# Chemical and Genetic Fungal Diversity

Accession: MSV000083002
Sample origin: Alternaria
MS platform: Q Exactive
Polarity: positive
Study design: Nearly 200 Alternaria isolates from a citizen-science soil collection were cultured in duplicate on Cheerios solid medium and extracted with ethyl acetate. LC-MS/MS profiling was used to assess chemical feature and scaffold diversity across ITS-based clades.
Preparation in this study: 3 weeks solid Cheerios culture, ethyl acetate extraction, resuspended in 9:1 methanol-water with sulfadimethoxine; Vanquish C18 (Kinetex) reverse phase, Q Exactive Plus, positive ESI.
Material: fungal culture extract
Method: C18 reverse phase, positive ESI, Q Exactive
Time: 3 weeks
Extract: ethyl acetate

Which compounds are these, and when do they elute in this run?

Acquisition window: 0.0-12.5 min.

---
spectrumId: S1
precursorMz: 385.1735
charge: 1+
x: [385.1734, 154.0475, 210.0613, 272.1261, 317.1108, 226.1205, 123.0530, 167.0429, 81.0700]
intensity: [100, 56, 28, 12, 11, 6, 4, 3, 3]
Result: Fragment formulas: 317.1108 C14H18N2NaO5+, 272.1261 C14H19NNaO3+, 226.1205 C13H17NNaO+, 167.0429 C5H8N2NaO3+, 154.0475 C5H9NNaO3+, 123.0530 C4H8N2NaO+. C19H26N2NaO5+; most likely C19H26N2O5 as [M+Na]+. No structure assigned. Likely class: Carboxylic acids and derivatives. Confidence 0.97. RT = 4.5 min

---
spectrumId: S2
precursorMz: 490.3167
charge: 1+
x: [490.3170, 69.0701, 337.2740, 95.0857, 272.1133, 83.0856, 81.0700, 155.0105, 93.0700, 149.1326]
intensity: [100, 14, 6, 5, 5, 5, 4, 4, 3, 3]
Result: Best ion formula, uncertain: C28H44NO6+. Confidence 0.78. RT = 6.2 min

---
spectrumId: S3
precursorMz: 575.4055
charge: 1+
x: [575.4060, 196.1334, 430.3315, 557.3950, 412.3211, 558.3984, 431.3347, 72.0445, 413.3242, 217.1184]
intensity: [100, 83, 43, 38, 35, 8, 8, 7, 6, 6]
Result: Best ion formula, uncertain: C33H55N2O6+. Confidence 0.76. RT = 5.1 min

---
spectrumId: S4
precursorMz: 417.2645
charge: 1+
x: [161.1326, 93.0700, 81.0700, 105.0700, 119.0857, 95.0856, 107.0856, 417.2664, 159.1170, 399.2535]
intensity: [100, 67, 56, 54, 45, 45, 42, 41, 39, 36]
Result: Fragments: 161.1326 C12H17+, 93.0700 C7H9+. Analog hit: terpestacin | CC1=CCC2(C)C(=O)C(=O)C(=C(C)CO)C2CCC(C)C(O)CCC(C)=CCC1 | [M+H]+ | delta +13.9793 | +O -H2. Likely C25H36O5, observed as [M+H]+. Most simply CH2 oxidized to a carbonyl, position undetermined. The formula is firmer than the structure. RT = 5.2 min

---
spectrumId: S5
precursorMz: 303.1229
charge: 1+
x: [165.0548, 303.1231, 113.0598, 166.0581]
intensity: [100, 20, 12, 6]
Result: Peaks explained: 165.0548 C9H9O3+, 113.0598 C6H9O2+. C17H19O5+; most likely C17H18O5 as [M+H]+. No structure assigned. Confidence 0.82. RT = 4.8 min

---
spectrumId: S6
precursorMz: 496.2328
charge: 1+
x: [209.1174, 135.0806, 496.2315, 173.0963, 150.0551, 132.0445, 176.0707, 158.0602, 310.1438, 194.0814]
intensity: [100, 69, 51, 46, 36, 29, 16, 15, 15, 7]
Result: Peaks explained: 209.1174 C12H17O3+, 173.0963 C12H13O+, 135.0806 C9H11O+. Composition C28H34NO7+; not identified further. Likely class: Benzene and substituted derivatives. Confidence 0.99. RT = 5.4 min

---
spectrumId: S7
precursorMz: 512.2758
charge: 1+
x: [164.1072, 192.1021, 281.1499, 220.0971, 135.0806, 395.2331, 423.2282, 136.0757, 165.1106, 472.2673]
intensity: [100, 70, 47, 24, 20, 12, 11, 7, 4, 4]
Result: C28H38N3O6+; most likely C28H37N3O6 as [M+H]+. No structure assigned. Likely class: Carboxylic acids and derivatives. Confidence 0.99. RT = 4.7 min

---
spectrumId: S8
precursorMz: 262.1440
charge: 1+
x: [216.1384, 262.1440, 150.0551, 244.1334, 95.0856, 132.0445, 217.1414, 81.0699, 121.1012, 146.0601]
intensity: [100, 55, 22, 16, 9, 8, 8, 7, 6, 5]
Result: Peaks explained: 244.1334 C15H18NO2+, 216.1384 C14H18NO+, 150.0551 C8H8NO2+, 95.0856 C7H11+. C15H20NO3+; most likely C15H19NO3 as [M+H]+. No structure assigned. Confidence 0.84. RT = 5.3 min

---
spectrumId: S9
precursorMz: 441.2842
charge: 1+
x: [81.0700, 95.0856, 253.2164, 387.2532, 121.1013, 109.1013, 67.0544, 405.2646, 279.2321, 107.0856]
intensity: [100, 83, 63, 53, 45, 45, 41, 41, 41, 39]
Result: Composition C24H41O7+; not identified further. Confidence 0.91. RT = 5.4 min

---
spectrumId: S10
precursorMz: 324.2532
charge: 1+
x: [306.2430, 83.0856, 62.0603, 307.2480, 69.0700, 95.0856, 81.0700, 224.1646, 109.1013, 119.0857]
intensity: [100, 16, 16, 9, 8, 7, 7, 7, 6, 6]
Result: Composition C19H34NO3+; not identified further. Confidence 0.99. RT = 6.1 min

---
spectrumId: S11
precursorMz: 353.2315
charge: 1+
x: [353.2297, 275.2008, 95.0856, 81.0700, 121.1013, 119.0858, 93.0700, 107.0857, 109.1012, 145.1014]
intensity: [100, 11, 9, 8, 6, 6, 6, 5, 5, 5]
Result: Fragments: 275.2008 C18H27O2+, 95.0856 C7H11+. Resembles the [M+H-H2O]+ spectrum of FA 18:2;O3 (m/z 311.2217); the precursor differs by +C2H2O. That gives C20H33O5+. Likely change: an acetyl group added. Treat the relationship as a lead only. RT = 4.7 min

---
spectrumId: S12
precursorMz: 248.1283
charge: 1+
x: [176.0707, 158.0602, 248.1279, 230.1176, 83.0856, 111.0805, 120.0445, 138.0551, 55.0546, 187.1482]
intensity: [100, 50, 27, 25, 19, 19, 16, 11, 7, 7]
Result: Fragment formulas: 230.1176 C14H16NO2+, 176.0707 C10H10NO2+, 158.0602 C10H8NO+, 83.0856 C6H11+. Composition C14H18NO3+; not identified further. Confidence 0.97. RT = 4.8 min

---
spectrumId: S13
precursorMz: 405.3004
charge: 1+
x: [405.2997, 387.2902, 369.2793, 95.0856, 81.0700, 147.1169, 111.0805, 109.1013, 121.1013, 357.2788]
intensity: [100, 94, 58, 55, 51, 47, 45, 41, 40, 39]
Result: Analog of 9-acetyl-17-hydroxy-10,14-dimethyl-20-oxahexacyclo[11.9.0.0<2,10>.0<4,9>.0<14, 19>.0<19,21>]docosane (CC(=O)C12CCCCC1CC1C3CC4OC45CC(O)CCC5(C)C3CCC12C); mass difference +18.0106, +H2O. That gives C25H41O4+. The scaffold is a hypothesis. RT = 4.6 min

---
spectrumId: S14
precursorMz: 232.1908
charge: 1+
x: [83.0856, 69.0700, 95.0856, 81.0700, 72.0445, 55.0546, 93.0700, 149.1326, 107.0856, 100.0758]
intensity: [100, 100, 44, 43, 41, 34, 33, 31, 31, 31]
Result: Composition C12H26NO3+; not identified further. Confidence 0.91. RT = 4.6 min

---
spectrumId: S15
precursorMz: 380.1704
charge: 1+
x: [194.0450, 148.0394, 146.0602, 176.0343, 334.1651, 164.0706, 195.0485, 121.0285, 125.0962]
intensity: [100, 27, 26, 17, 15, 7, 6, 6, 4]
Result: Composition C19H26NO7+; not identified further. Likely class: Carboxylic acids and derivatives. Confidence 0.99. RT = 4.6 min

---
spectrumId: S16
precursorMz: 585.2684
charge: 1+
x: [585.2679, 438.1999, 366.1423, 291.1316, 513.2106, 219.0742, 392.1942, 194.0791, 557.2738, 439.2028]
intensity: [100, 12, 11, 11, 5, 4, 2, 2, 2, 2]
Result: C31H38N4NaO6+; most likely C31H38N4O6 as [M+Na]+. No structure assigned. Confidence 0.98. RT = 5.7 min

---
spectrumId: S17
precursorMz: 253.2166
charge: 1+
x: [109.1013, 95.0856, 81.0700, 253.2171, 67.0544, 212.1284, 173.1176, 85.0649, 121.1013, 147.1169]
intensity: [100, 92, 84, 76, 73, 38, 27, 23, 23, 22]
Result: Main product ions: 109.1013 C8H13+, 95.0856 C7H11+, 81.0700 C6H9+. Composition C16H29O2+; not identified further. Confidence 1.00. RT = 5.9 min

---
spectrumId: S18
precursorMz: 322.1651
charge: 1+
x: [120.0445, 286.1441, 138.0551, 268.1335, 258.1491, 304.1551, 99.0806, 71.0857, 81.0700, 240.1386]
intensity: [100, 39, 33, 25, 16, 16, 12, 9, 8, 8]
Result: C17H24NO5+; most likely C17H23NO5 as [M+H]+. No structure assigned. Likely class: Benzene and substituted derivatives. Confidence 0.86. RT = 5.1 min.
Ranked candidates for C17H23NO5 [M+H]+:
  O=C(O)CCCCCCCCC(=O)Nc1ccccc1C(=O)O (in silico), p=0.15
  other, p=0.85

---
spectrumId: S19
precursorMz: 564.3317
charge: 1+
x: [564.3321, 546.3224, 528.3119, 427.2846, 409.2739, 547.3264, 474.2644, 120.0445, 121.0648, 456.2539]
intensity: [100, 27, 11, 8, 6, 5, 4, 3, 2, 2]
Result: Best ion formula, uncertain: C34H46NO6+. Confidence 0.80. RT = 5.6 min

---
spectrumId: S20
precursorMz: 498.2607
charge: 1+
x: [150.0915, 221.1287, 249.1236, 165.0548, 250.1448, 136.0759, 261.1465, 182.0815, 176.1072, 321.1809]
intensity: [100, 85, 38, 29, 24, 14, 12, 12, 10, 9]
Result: Fragment formulas: 250.1448 C14H20NO3+, 249.1236 C13H17N2O3+, 221.1287 C12H17N2O2+, 165.0548 C9H9O3+, 150.0915 C9H12NO+, 136.0759 C8H10NO+. C27H36N3O6+; most likely C27H35N3O6 as [M+H]+. No structure assigned. Likely class: Polypeptides. Confidence 0.99. RT = 4.7 min.
Ranked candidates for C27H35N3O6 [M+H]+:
  COc1ccc(CC(N)C(=O)NC(C)C(=O)NC(Cc2ccc(OCC=C(C)C)cc2)C(=O)O)cc1 (in silico), p=0.11
  other, p=0.89

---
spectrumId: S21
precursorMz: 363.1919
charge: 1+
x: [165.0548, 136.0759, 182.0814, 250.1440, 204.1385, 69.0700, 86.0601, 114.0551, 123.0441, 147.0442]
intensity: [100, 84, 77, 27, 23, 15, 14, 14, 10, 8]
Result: C19H27N2O5+; most likely C19H26N2O5 as [M+H]+. No structure assigned. Likely class: Carboxylic acids and derivatives. Confidence 0.99. RT = 4.5 min.
Ranked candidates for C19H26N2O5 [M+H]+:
  CC(=O)NC(C)C(=O)NC(Cc1ccc(OCC=C(C)C)cc1)C(=O)O (in silico), p=0.21
  other, p=0.79
